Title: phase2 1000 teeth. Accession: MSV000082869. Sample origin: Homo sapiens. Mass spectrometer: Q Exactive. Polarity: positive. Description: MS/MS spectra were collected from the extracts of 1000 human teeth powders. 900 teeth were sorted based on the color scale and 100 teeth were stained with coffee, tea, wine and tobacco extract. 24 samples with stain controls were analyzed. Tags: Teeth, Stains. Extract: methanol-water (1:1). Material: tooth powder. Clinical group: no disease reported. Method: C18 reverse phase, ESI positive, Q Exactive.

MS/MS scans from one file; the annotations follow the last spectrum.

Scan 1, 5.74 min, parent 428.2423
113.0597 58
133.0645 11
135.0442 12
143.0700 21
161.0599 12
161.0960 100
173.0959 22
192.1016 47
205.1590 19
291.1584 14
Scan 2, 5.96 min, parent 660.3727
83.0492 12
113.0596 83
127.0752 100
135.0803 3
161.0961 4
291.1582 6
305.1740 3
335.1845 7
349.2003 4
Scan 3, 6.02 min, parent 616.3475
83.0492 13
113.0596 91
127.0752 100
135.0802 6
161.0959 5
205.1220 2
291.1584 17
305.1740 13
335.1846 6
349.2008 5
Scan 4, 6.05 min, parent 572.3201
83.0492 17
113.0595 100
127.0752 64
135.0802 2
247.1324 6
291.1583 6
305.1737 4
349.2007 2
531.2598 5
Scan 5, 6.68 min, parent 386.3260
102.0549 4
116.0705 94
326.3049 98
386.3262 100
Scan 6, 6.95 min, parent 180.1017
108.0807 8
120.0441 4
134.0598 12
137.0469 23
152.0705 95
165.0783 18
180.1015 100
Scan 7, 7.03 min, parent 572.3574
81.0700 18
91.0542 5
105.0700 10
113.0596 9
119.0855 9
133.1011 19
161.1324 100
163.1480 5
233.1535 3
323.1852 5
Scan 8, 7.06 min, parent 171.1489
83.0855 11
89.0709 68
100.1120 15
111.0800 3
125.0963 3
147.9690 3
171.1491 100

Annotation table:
1 (428.2423): The ion is C25H34NO5+. Likely class: Benzene and substituted derivatives.
2 (660.3727): Main product ions: 335.1845 C19H27O5+, 127.0752 C7H11O2+, 113.0596 C6H9O2+, 83.0492 C5H7O+. C36H54NO10+; most likely C36H50O10 as [M+NH4]+. No structure assigned. Likely class: Benzene and substituted derivatives.
3 (616.3475): C34H50NO9+; most likely C34H46O9 as [M+NH4]+. No structure assigned. Likely class: Benzene and substituted derivatives.
4 (572.3201): Fragment formulas: 291.1583 C17H23O4+, 127.0752 C7H11O2+, 113.0595 C6H9O2+, 83.0492 C5H7O+. C32H46NO8+; most likely C32H42O8 as [M+NH4]+. No structure assigned. Likely class: Benzene and substituted derivatives.
5 (386.3260): Peaks explained: 326.3049 C20H40NO2+, 116.0705 C5H10NO2+. The ion is C22H44NO4+.
6 (180.1017): The ion is C10H14NO2+. Likely class: Benzene and substituted derivatives.
7 (572.3574): Ion formula probably C33H50NO7+.
8 (171.1489): C9H19N2O+; most likely C9H18N2O as [M+H]+. No structure assigned.
Candidates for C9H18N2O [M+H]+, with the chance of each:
  1-Cyclohexyl-3-ethylurea, CCNC(=O)NC1CCCCC1 0.24
  2-amino-N-cyclohexylpropanamide, CC(N)C(=O)NC1CCCCC1 0.07
  none of these 0.69
